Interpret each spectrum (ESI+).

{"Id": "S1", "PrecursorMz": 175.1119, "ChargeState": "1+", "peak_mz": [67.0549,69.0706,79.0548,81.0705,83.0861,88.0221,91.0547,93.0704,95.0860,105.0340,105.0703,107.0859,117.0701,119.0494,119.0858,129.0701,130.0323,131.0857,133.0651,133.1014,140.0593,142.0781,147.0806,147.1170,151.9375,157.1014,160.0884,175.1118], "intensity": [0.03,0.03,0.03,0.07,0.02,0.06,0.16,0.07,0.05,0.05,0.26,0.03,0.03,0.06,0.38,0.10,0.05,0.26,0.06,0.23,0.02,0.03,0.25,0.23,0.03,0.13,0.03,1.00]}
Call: Ion formula C12H15O+; adduct and structure open. RT = 492 s.
Assigned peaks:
  m/z 67.0549 C5H7+
  m/z 69.0706 C5H9+
  m/z 79.0548 C6H7+ (loss of C6H8O)
  m/z 81.0705 C6H9+ (loss of C6H6O)
  m/z 83.0861 C6H11+ (loss of C6H4O)
  m/z 91.0547 C7H7+ (loss of C5H8O)
  m/z 93.0704 C7H9+ (loss of C5H6O)
  m/z 95.0860 C7H11+ (loss of C5H4O)
  m/z 105.0340 C7H5O+ (loss of C5H10)
  m/z 105.0703 C8H9+ (loss of C4H6O)
  m/z 107.0859 C8H11+ (loss of C4H4O)
  m/z 117.0701 C9H9+ (loss of C3H6O)
  m/z 119.0494 C8H7O+ (loss of C4H8)
  m/z 119.0858 C9H11+ (loss of C3H4O)
  m/z 129.0701 C10H9+ (loss of C2H6O)
  m/z 131.0857 C10H11+ (loss of C2H4O)
  m/z 133.0651 C9H9O+ (loss of C3H6)
  m/z 133.1014 C10H13+ (loss of C2H2O)
  m/z 147.0806 C10H11O+ (loss of C2H4)
  m/z 147.1170 C11H15+ (loss of CO)
  m/z 157.1014 C12H13+ (loss of H2O)
  m/z 175.1118 precursor

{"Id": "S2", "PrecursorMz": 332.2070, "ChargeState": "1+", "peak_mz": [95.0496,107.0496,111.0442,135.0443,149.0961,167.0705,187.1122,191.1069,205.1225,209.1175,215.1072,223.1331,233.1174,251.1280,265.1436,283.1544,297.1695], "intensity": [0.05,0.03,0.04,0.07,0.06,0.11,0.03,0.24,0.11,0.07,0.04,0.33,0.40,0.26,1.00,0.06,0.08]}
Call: Ion C16H30NO6+, likely [M+NH4]+ of C16H26O6; structure open. RT = 493 s.
Assigned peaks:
  m/z 95.0496 C6H7O+
  m/z 111.0442 C6H7O2+
  m/z 135.0443 C8H7O2+
  m/z 149.0961 C10H13O+
  m/z 167.0705 C9H11O3+
  m/z 205.1225 C13H17O2+
  m/z 223.1331 C13H19O3+
  m/z 233.1174 C14H17O3+ (loss of C2H13NO3)
  m/z 251.1280 C14H19O4+ (loss of C2H11NO2)
  m/z 265.1436 C15H21O4+ (loss of CH9NO2)
  m/z 283.1544 C15H23O5+ (loss of CH7NO)

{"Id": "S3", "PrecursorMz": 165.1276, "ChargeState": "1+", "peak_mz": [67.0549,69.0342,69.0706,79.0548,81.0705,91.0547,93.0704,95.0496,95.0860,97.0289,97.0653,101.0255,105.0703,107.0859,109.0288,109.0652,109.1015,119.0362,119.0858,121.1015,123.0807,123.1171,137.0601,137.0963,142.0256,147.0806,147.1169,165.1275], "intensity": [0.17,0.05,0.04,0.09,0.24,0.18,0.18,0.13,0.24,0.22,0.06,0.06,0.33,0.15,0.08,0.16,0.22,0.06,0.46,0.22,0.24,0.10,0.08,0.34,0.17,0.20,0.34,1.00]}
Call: Ion formula C11H17O+; adduct and structure open. RT = 493 s.
Assigned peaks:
  m/z 67.0549 C5H7+ (loss of C6H10O)
  m/z 69.0342 C4H5O+ (loss of C7H12)
  m/z 69.0706 C5H9+ (loss of C6H8O)
  m/z 79.0548 C6H7+ (loss of C5H10O)
  m/z 81.0705 C6H9+ (loss of C5H8O)
  m/z 91.0547 C7H7+ (loss of C4H10O)
  m/z 93.0704 C7H9+ (loss of C4H8O)
  m/z 95.0496 C6H7O+ (loss of C5H10)
  m/z 95.0860 C7H11+ (loss of C4H6O)
  m/z 97.0653 C6H9O+ (loss of C5H8)
  m/z 105.0703 C8H9+ (loss of C3H8O)
  m/z 107.0859 C8H11+ (loss of C3H6O)
  m/z 109.0652 C7H9O+ (loss of C4H8)
  m/z 109.1015 C8H13+ (loss of C3H4O)
  m/z 119.0858 C9H11+ (loss of C2H6O)
  m/z 121.1015 C9H13+ (loss of C2H4O)
  m/z 123.0807 C8H11O+ (loss of C3H6)
  m/z 123.1171 C9H15+ (loss of C2H2O)
  m/z 137.0963 C9H13O+ (loss of C2H4)
  m/z 147.1169 C11H15+ (loss of H2O)
  m/z 165.1275 precursor

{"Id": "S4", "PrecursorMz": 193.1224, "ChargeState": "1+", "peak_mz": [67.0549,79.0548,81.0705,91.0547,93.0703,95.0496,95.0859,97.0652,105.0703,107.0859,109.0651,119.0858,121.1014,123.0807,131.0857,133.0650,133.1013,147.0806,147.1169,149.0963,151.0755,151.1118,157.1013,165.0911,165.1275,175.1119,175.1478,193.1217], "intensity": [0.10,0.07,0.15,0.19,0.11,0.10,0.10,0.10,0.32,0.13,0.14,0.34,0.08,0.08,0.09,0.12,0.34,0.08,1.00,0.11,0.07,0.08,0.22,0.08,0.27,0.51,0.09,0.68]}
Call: Ion formula C12H17O2+; adduct and structure open. RT = 497 s.
Assigned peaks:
  m/z 67.0549 C5H7+
  m/z 79.0548 C6H7+
  m/z 81.0705 C6H9+
  m/z 91.0547 C7H7+
  m/z 93.0703 C7H9+
  m/z 95.0496 C6H7O+ (loss of C6H10O)
  m/z 95.0859 C7H11+ (loss of C5H6O2)
  m/z 97.0652 C6H9O+ (loss of C6H8O)
  m/z 105.0703 C8H9+ (loss of C4H8O2)
  m/z 107.0859 C8H11+ (loss of C4H6O2)
  m/z 109.0651 C7H9O+ (loss of C5H8O)
  m/z 119.0858 C9H11+ (loss of C3H6O2)
  m/z 121.1014 C9H13+ (loss of C3H4O2)
  m/z 123.0807 C8H11O+ (loss of C4H6O)
  m/z 131.0857 C10H11+ (loss of C2H6O2)
  m/z 133.0650 C9H9O+ (loss of C3H8O)
  m/z 133.1013 C10H13+ (loss of C2H4O2)
  m/z 147.0806 C10H11O+ (loss of C2H6O)
  m/z 147.1169 C11H15+ (loss of CH2O2)
  m/z 149.0963 C10H13O+ (loss of C2H4O)
  m/z 151.0755 C9H11O2+ (loss of C3H6)
  m/z 151.1118 C10H15O+ (loss of C2H2O)
  m/z 157.1013 C12H13+ (loss of 2 H2O)
  m/z 165.0911 C10H13O2+ (loss of C2H4)
  m/z 165.1275 C11H17O+ (loss of CO)
  m/z 175.1119 C12H15O+ (loss of H2O)
  m/z 193.1217 precursor

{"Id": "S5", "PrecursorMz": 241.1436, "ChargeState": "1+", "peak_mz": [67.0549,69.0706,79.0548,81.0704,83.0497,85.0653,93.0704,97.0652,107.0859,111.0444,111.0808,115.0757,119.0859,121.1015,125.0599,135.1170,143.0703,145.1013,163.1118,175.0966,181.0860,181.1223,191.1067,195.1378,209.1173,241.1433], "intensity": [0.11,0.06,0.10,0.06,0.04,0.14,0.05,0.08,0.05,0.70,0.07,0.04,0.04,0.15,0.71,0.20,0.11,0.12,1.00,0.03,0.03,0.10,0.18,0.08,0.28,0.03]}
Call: Ion formula C13H21O4+; adduct and structure open. RT = 499 s.
Assigned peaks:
  m/z 67.0549 C5H7+
  m/z 69.0706 C5H9+
  m/z 79.0548 C6H7+
  m/z 81.0704 C6H9+
  m/z 85.0653 C5H9O+
  m/z 93.0704 C7H9+
  m/z 97.0652 C6H9O+
  m/z 107.0859 C8H11+
  m/z 111.0444 C6H7O2+
  m/z 111.0808 C7H11O+
  m/z 115.0757 C6H11O2+
  m/z 121.1015 C9H13+
  m/z 125.0599 C7H9O2+
  m/z 135.1170 C10H15+
  m/z 143.0703 C7H11O3+ (loss of C6H10O)
  m/z 145.1013 C11H13+ (loss of C2H8O4)
  m/z 163.1118 C11H15O+ (loss of C2H6O3)
  m/z 181.1223 C11H17O2+ (loss of C2H4O2)
  m/z 191.1067 C12H15O2+ (loss of CH6O2)
  m/z 195.1378 C12H19O2+ (loss of CH2O2)
  m/z 209.1173 C12H17O3+ (loss of CH4O)
  m/z 241.1433 precursor

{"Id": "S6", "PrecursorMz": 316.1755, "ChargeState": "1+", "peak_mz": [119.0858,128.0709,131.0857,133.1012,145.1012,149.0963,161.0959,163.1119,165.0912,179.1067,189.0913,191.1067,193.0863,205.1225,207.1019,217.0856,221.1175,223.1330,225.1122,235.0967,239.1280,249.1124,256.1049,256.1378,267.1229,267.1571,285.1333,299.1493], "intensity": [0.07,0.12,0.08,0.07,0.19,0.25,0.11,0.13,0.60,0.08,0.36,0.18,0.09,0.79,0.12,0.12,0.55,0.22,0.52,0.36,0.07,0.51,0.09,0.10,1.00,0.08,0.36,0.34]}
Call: Ion formula C15H26NO6+; adduct and structure open. RT = 501 s.
Assigned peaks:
  m/z 119.0858 C9H11+
  m/z 131.0857 C10H11+
  m/z 133.1012 C10H13+
  m/z 145.1012 C11H13+
  m/z 149.0963 C10H13O+
  m/z 161.0959 C11H13O+
  m/z 163.1119 C11H15O+
  m/z 165.0912 C10H13O2+
  m/z 179.1067 C11H15O2+
  m/z 189.0913 C12H13O2+
  m/z 191.1067 C12H15O2+
  m/z 205.1225 C13H17O2+
  m/z 207.1019 C12H15O3+
  m/z 221.1175 C13H17O3+ (loss of C2H9NO3)
  m/z 223.1330 C13H19O3+ (loss of C2H7NO3)
  m/z 225.1122 C12H17O4+ (loss of C3H9NO2)
  m/z 235.0967 C13H15O4+ (loss of C2H11NO2)
  m/z 239.1280 C13H19O4+ (loss of C2H7NO2)
  m/z 249.1124 C14H17O4+ (loss of CH9NO2)
  m/z 267.1229 C14H19O5+ (loss of CH7NO)
  m/z 285.1333 C14H21O6+ (loss of CH5N)
  m/z 299.1493 C15H23O6+ (loss of NH3)

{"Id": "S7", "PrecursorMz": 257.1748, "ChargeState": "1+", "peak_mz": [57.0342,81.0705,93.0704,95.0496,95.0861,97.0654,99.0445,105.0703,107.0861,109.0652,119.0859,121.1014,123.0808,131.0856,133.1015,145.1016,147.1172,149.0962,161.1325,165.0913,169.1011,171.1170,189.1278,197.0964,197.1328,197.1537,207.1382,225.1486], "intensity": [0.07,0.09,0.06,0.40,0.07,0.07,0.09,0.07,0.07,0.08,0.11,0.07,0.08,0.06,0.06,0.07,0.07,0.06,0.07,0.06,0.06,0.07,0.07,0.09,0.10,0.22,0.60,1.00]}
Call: Ion C14H25O4+, likely [M+H]+ of C14H24O4; structure open. RT = 503 s.
Assigned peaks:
  m/z 57.0342 C3H5O+
  m/z 81.0705 C6H9+
  m/z 93.0704 C7H9+
  m/z 95.0496 C6H7O+
  m/z 95.0861 C7H11+
  m/z 97.0654 C6H9O+
  m/z 99.0445 C5H7O2+
  m/z 105.0703 C8H9+
  m/z 107.0861 C8H11+
  m/z 109.0652 C7H9O+
  m/z 119.0859 C9H11+
  m/z 121.1014 C9H13+
  m/z 123.0808 C8H11O+
  m/z 131.0856 C10H11+
  m/z 133.1015 C10H13+
  m/z 145.1016 C11H13+
  m/z 147.1172 C11H15+
  m/z 161.1325 C12H17+ (loss of C2H8O4)
  m/z 169.1011 C13H13+ (loss of CH12O4)
  m/z 171.1170 C13H15+ (loss of CH10O4)
  m/z 189.1278 C13H17O+ (loss of CH8O3)
  m/z 197.1537 C12H21O2+ (loss of C2H4O2)
  m/z 207.1382 C13H19O2+ (loss of CH6O2)
  m/z 225.1486 C13H21O3+ (loss of CH4O)

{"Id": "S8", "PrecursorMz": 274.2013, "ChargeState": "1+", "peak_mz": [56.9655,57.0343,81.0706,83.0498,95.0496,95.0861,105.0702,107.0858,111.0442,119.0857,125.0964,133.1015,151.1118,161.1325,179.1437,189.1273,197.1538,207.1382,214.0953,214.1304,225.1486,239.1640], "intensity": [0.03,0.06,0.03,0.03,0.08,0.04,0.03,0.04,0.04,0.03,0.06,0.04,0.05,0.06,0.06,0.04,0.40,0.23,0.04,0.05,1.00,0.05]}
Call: Ion C14H28NO4+, likely [M+NH4]+ of C14H24O4; structure open. RT = 503 s.
Assigned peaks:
  m/z 57.0343 C3H5O+
  m/z 95.0496 C6H7O+
  m/z 107.0858 C8H11+
  m/z 125.0964 C8H13O+
  m/z 133.1015 C10H13+
  m/z 161.1325 C12H17+
  m/z 179.1437 C12H19O+ (loss of C2H9NO3)
  m/z 189.1273 C13H17O+ (loss of CH11NO3)
  m/z 197.1538 C12H21O2+ (loss of C2H7NO2)
  m/z 207.1382 C13H19O2+ (loss of CH9NO2)
  m/z 225.1486 C13H21O3+ (loss of CH7NO)
  m/z 239.1640 C14H23O3+ (loss of H2O + NH3)

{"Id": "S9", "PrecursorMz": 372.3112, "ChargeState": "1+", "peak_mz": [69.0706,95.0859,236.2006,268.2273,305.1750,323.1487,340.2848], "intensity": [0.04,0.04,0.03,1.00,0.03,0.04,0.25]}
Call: Ion formula C21H42NO4+; adduct and structure open. RT = 504 s.
Assigned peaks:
  m/z 69.0706 C5H9+
  m/z 268.2273 C16H30NO2+
  m/z 340.2848 C20H38NO3+ (loss of CH4O)

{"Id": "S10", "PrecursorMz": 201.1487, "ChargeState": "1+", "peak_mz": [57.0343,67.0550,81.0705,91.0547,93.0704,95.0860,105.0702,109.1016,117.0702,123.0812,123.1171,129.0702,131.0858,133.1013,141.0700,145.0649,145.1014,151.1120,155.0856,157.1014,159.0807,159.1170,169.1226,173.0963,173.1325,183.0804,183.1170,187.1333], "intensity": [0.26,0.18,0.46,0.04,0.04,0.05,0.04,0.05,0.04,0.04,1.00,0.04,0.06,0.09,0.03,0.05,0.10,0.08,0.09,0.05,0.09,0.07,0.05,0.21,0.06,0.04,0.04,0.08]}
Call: Ion C11H21O3+, likely [M+H]+ of C11H20O3; structure open. RT = 505 s.
Assigned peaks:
  m/z 57.0343 C3H5O+
  m/z 67.0550 C5H7+
  m/z 81.0705 C6H9+
  m/z 93.0704 C7H9+
  m/z 95.0860 C7H11+
  m/z 109.1016 C8H13+ (loss of C3H8O3)
  m/z 123.0812 C8H11O+ (loss of C3H10O2)
  m/z 123.1171 C9H15+ (loss of C2H6O3)
  m/z 131.0858 C10H11+ (loss of CH10O3)
  m/z 133.1013 C10H13+ (loss of CH8O3)
  m/z 151.1120 C10H15O+ (loss of CH6O2)
  m/z 169.1226 C10H17O2+ (loss of CH4O)
  m/z 187.1333 C10H19O3+ (loss of CH2)

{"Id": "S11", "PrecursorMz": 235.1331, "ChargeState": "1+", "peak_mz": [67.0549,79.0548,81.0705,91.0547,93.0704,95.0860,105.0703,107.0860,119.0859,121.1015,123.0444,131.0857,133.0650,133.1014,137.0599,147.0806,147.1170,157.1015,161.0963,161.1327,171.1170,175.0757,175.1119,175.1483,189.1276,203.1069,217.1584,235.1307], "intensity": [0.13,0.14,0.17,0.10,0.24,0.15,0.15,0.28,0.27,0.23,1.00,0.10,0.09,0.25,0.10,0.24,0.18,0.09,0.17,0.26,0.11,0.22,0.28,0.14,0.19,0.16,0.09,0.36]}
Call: Ion formula C14H19O3+; adduct and structure open. RT = 509 s.
Assigned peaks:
  m/z 67.0549 C5H7+
  m/z 79.0548 C6H7+
  m/z 81.0705 C6H9+
  m/z 91.0547 C7H7+
  m/z 93.0704 C7H9+
  m/z 95.0860 C7H11+
  m/z 105.0703 C8H9+
  m/z 107.0860 C8H11+
  m/z 119.0859 C9H11+
  m/z 121.1015 C9H13+
  m/z 123.0444 C7H7O2+
  m/z 131.0857 C10H11+
  m/z 133.0650 C9H9O+
  m/z 133.1014 C10H13+
  m/z 137.0599 C8H9O2+ (loss of C6H10O)
  m/z 147.0806 C10H11O+ (loss of C4H8O2)
  m/z 147.1170 C11H15+ (loss of C3H4O3)
  m/z 157.1015 C12H13+ (loss of C2H6O3)
  m/z 161.0963 C11H13O+ (loss of C3H6O2)
  m/z 161.1327 C12H17+ (loss of C2H2O3)
  m/z 171.1170 C13H15+ (loss of CH2O2 + H2O)
  m/z 175.0757 C11H11O2+ (loss of C3H8O)
  m/z 175.1119 C12H15O+ (loss of C2H4O2)
  m/z 189.1276 C13H17O+ (loss of CH2O2)
  m/z 203.1069 C13H15O2+ (loss of CH4O)

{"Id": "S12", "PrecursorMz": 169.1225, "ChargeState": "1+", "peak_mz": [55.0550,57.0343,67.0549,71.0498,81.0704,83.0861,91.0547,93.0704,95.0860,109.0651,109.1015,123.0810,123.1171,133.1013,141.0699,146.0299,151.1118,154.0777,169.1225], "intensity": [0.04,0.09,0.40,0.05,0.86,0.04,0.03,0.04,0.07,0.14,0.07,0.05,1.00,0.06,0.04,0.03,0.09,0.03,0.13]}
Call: Ion formula C10H17O2+; adduct and structure open. RT = 511 s.
Assigned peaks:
  m/z 57.0343 C3H5O+
  m/z 67.0549 C5H7+
  m/z 71.0498 C4H7O+ (loss of C6H10O)
  m/z 81.0704 C6H9+ (loss of C4H8O2)
  m/z 83.0861 C6H11+ (loss of C4H6O2)
  m/z 93.0704 C7H9+ (loss of C3H8O2)
  m/z 95.0860 C7H11+ (loss of C3H6O2)
  m/z 109.0651 C7H9O+ (loss of C3H8O)
  m/z 109.1015 C8H13+ (loss of C2H4O2)
  m/z 123.0810 C8H11O+ (loss of C2H6O)
  m/z 123.1171 C9H15+ (loss of CH2O2)
  m/z 133.1013 C10H13+ (loss of 2 H2O)
  m/z 151.1118 C10H15O+ (loss of H2O)
  m/z 169.1225 precursor

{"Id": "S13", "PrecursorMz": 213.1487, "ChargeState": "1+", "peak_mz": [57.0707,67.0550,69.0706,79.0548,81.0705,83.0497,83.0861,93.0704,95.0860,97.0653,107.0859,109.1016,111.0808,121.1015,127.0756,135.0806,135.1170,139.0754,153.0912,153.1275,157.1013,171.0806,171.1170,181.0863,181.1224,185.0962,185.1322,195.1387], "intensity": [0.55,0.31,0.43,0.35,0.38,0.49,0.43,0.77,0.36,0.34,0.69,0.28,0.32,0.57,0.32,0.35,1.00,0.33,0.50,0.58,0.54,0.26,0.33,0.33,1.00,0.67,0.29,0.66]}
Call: Ion formula C12H21O3+; adduct and structure open. RT = 512 s.
Assigned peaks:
  m/z 57.0707 C4H9+
  m/z 67.0550 C5H7+
  m/z 69.0706 C5H9+
  m/z 79.0548 C6H7+
  m/z 81.0705 C6H9+
  m/z 83.0497 C5H7O+
  m/z 83.0861 C6H11+
  m/z 93.0704 C7H9+
  m/z 95.0860 C7H11+
  m/z 97.0653 C6H9O+
  m/z 107.0859 C8H11+
  m/z 109.1016 C8H13+
  m/z 111.0808 C7H11O+
  m/z 121.1015 C9H13+ (loss of C3H8O3)
  m/z 127.0756 C7H11O2+ (loss of C5H10O)
  m/z 135.0806 C9H11O+ (loss of C3H10O2)
  m/z 135.1170 C10H15+ (loss of C2H6O3)
  m/z 139.0754 C8H11O2+ (loss of C4H10O)
  m/z 153.0912 C9H13O2+ (loss of C3H8O)
  m/z 153.1275 C10H17O+ (loss of C2H4O2)
  m/z 181.1224 C11H17O2+ (loss of CH4O)
  m/z 195.1387 C12H19O2+ (loss of H2O)

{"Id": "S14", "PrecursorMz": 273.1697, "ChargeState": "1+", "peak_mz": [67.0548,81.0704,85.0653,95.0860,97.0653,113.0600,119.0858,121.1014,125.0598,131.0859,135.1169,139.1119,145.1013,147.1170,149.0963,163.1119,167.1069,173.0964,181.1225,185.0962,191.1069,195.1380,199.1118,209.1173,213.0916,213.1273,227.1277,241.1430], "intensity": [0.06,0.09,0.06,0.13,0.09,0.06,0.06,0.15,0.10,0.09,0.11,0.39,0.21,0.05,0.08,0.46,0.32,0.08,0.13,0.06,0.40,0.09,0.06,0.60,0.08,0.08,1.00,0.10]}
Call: Ion C14H25O5+, likely [M+H]+ of C14H24O5; structure open. RT = 512 s.
Assigned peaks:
  m/z 67.0548 C5H7+
  m/z 81.0704 C6H9+
  m/z 85.0653 C5H9O+
  m/z 95.0860 C7H11+
  m/z 97.0653 C6H9O+
  m/z 113.0600 C6H9O2+
  m/z 119.0858 C9H11+
  m/z 121.1014 C9H13+
  m/z 125.0598 C7H9O2+
  m/z 131.0859 C10H11+
  m/z 135.1169 C10H15+
  m/z 139.1119 C9H15O+
  m/z 145.1013 C11H13+
  m/z 147.1170 C11H15+
  m/z 149.0963 C10H13O+
  m/z 163.1119 C11H15O+
  m/z 167.1069 C10H15O2+
  m/z 173.0964 C12H13O+
  m/z 181.1225 C11H17O2+ (loss of C3H8O3)
  m/z 185.0962 C13H13O+ (loss of CH12O4)
  m/z 191.1069 C12H15O2+ (loss of C2H10O3)
  m/z 195.1380 C12H19O2+ (loss of C2H6O3)
  m/z 209.1173 C12H17O3+ (loss of C2H8O2)
  m/z 227.1277 C12H19O4+ (loss of C2H6O)

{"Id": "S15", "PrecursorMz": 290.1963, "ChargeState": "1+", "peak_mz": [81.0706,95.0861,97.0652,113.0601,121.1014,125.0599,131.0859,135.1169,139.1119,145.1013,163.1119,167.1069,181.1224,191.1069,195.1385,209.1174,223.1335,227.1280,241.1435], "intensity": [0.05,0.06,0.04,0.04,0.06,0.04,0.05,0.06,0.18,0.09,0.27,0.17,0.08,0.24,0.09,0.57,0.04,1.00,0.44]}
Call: Ion C14H28NO5+, likely [M+NH4]+ of C14H24O5; structure open. RT = 512 s.
Assigned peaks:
  m/z 81.0706 C6H9+
  m/z 95.0861 C7H11+
  m/z 97.0652 C6H9O+
  m/z 121.1014 C9H13+
  m/z 125.0599 C7H9O2+
  m/z 131.0859 C10H11+
  m/z 135.1169 C10H15+
  m/z 139.1119 C9H15O+
  m/z 145.1013 C11H13+
  m/z 163.1119 C11H15O+
  m/z 181.1224 C11H17O2+
  m/z 191.1069 C12H15O2+ (loss of C2H13NO3)
  m/z 195.1385 C12H19O2+ (loss of C2H9NO3)
  m/z 209.1174 C12H17O3+ (loss of C2H11NO2)
  m/z 223.1335 C13H19O3+ (loss of CH9NO2)
  m/z 227.1280 C12H19O4+ (loss of C2H9NO)
  m/z 241.1435 C13H21O4+ (loss of CH7NO)

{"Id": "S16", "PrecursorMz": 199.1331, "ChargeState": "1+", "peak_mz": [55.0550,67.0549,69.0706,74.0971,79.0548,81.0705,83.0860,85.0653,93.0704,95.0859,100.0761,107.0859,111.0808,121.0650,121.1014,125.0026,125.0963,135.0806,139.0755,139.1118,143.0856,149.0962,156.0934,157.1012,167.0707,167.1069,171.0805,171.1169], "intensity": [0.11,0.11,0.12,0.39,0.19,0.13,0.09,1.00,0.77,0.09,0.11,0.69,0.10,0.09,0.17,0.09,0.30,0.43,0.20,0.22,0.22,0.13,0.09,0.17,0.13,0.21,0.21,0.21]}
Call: Ion formula C11H19O3+; adduct and structure open. RT = 513 s.
Assigned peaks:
  m/z 55.0550 C4H7+
  m/z 67.0549 C5H7+
  m/z 69.0706 C5H9+
  m/z 79.0548 C6H7+
  m/z 81.0705 C6H9+
  m/z 83.0860 C6H11+
  m/z 85.0653 C5H9O+
  m/z 93.0704 C7H9+
  m/z 95.0859 C7H11+
  m/z 107.0859 C8H11+ (loss of C3H8O3)
  m/z 111.0808 C7H11O+ (loss of C4H8O2)
  m/z 121.0650 C8H9O+ (loss of C3H10O2)
  m/z 121.1014 C9H13+ (loss of C2H6O3)
  m/z 125.0963 C8H13O+ (loss of C3H6O2)
  m/z 135.0806 C9H11O+ (loss of C2H8O2)
  m/z 139.0755 C8H11O2+ (loss of C3H8O)
  m/z 139.1118 C9H15O+ (loss of C2H4O2)
  m/z 149.0962 C10H13O+ (loss of CH6O2)
  m/z 167.1069 C10H15O2+ (loss of CH4O)

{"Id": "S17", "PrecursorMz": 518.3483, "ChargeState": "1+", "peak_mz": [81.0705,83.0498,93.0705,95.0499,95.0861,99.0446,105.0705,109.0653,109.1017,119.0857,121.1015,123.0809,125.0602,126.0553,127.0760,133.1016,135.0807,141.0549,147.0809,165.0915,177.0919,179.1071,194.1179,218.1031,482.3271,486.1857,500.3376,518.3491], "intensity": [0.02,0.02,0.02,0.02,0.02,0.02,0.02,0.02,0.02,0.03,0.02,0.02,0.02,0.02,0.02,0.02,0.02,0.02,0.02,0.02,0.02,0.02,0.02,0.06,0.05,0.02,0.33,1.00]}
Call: Ion formula C30H48NO6+; adduct and structure open. RT = 516 s.
Assigned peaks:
  m/z 81.0705 C6H9+
  m/z 83.0498 C5H7O+
  m/z 93.0705 C7H9+
  m/z 95.0499 C6H7O+
  m/z 95.0861 C7H11+
  m/z 99.0446 C5H7O2+
  m/z 105.0705 C8H9+
  m/z 109.0653 C7H9O+
  m/z 109.1017 C8H13+
  m/z 119.0857 C9H11+
  m/z 121.1015 C9H13+
  m/z 123.0809 C8H11O+
  m/z 125.0602 C7H9O2+
  m/z 126.0553 C6H8NO2+
  m/z 127.0760 C7H11O2+
  m/z 133.1016 C10H13+
  m/z 135.0807 C9H11O+
  m/z 141.0549 C7H9O3+
  m/z 147.0809 C10H11O+
  m/z 165.0915 C10H13O2+
  m/z 177.0919 C11H13O2+
  m/z 179.1071 C11H15O2+
  m/z 194.1179 C11H16NO2+
  m/z 218.1031 C9H16NO5+
  m/z 482.3271 C30H44NO4+ (loss of 2 H2O)
  m/z 500.3376 C30H46NO5+ (loss of H2O)
  m/z 518.3491 precursor

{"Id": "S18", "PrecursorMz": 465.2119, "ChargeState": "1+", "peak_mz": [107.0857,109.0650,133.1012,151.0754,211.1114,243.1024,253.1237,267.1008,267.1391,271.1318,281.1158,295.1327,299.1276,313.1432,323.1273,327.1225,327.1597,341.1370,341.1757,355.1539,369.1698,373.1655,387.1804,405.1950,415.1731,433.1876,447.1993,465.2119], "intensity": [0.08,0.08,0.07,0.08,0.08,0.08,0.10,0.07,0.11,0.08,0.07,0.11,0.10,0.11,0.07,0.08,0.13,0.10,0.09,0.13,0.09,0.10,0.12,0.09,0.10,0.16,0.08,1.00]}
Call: Ion formula C24H33O9+; adduct and structure open. RT = 517 s.
Assigned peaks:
  m/z 107.0857 C8H11+
  m/z 109.0650 C7H9O+
  m/z 133.1012 C10H13+
  m/z 151.0754 C9H11O2+
  m/z 211.1114 C15H15O+
  m/z 243.1024 C15H15O3+
  m/z 253.1237 C17H17O2+
  m/z 267.1391 C18H19O2+
  m/z 327.1597 C20H23O4+
  m/z 341.1757 C21H25O4+
  m/z 369.1698 C22H25O5+ (loss of C2H8O4)
  m/z 373.1655 C21H25O6+ (loss of C3H8O3)
  m/z 387.1804 C22H27O6+ (loss of C2H6O3)
  m/z 433.1876 C23H29O8+ (loss of CH4O)
  m/z 465.2119 precursor

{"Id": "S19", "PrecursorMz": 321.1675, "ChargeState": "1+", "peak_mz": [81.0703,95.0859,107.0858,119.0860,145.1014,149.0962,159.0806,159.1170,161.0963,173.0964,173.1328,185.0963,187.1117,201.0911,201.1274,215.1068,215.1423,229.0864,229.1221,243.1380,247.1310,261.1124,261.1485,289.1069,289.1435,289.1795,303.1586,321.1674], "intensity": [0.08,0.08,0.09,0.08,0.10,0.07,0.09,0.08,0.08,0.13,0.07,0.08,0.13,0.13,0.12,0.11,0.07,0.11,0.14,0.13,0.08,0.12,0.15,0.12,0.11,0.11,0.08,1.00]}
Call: Ion formula C16H26NaO5+; adduct and structure open. This ion alone may not settle the call. RT = 518 s.
Assigned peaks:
  m/z 81.0703 C6H9+
  m/z 95.0859 C7H11+
  m/z 107.0858 C8H11+
  m/z 119.0860 C9H11+
  m/z 145.1014 C11H13+
  m/z 149.0962 C10H13O+
  m/z 159.0806 C11H11O+
  m/z 159.1170 C12H15+
  m/z 161.0963 C11H13O+
  m/z 173.0964 C12H13O+
  m/z 173.1328 C13H17+
  m/z 185.0963 C13H13O+
  m/z 187.1117 C13H15O+
  m/z 201.0911 C13H13O2+
  m/z 201.1274 C14H17O+
  m/z 215.1068 C14H15O2+
  m/z 229.1221 C15H17O2+ (loss of CH9NaO3)
  m/z 243.1380 C16H19O2+ (loss of H7NaO3)
  m/z 247.1310 C13H20NaO3+ (loss of C3H6O2)
  m/z 261.1485 C16H21O3+ (loss of H5NaO2)
  m/z 303.1586 C16H24NaO4+ (loss of H2O)
  m/z 321.1674 precursor

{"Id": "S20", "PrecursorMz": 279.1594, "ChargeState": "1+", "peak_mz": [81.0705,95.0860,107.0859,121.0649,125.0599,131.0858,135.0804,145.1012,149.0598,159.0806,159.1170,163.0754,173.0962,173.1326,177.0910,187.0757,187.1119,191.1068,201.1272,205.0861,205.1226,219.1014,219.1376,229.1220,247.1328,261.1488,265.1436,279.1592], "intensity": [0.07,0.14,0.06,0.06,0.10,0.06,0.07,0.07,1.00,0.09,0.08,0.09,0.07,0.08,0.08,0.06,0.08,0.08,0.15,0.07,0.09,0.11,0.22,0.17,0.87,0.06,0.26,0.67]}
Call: Ion formula C16H23O4+; adduct and structure open. RT = 518 s.
Assigned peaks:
  m/z 81.0705 C6H9+
  m/z 95.0860 C7H11+
  m/z 107.0859 C8H11+
  m/z 121.0649 C8H9O+
  m/z 125.0599 C7H9O2+
  m/z 131.0858 C10H11+
  m/z 135.0804 C9H11O+
  m/z 145.1012 C11H13+
  m/z 149.0598 C9H9O2+
  m/z 159.0806 C11H11O+
  m/z 159.1170 C12H15+
  m/z 163.0754 C10H11O2+
  m/z 173.0962 C12H13O+
  m/z 173.1326 C13H17+
  m/z 177.0910 C11H13O2+
  m/z 187.1119 C13H15O+ (loss of C3H8O3)
  m/z 191.1068 C12H15O2+ (loss of C4H8O2)
  m/z 201.1272 C14H17O+ (loss of C2H6O3)
  m/z 205.0861 C12H13O3+ (loss of C4H10O)
  m/z 205.1226 C13H17O2+ (loss of C3H6O2)
  m/z 219.1014 C13H15O3+ (loss of C3H8O)
  m/z 219.1376 C14H19O2+ (loss of C2H4O2)
  m/z 247.1328 C15H19O3+ (loss of CH4O)
  m/z 261.1488 C16H21O3+ (loss of H2O)
  m/z 265.1436 C15H21O4+ (loss of CH2)
  m/z 279.1592 precursor

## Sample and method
Source given for the study: dissolved organic matter
MS platform: Q Exactive Plus
Preparation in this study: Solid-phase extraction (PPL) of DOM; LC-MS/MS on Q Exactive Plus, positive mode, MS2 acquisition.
Study design: An interlaboratory study of dissolved organic matter (DOM) analysed by LC-MS/MS. Sample types appear to include a DOM extract (A), dilutions or mixtures with M (A5M, A15M, A45M), M alone, and a solid-phase extraction blank. Triplicate injections per sample.
Material: dissolved organic matter, PPL extract
Study: NIOZ data for DOM interlaboratory study
Keywords: NIOZ DOM interlaboratory study data
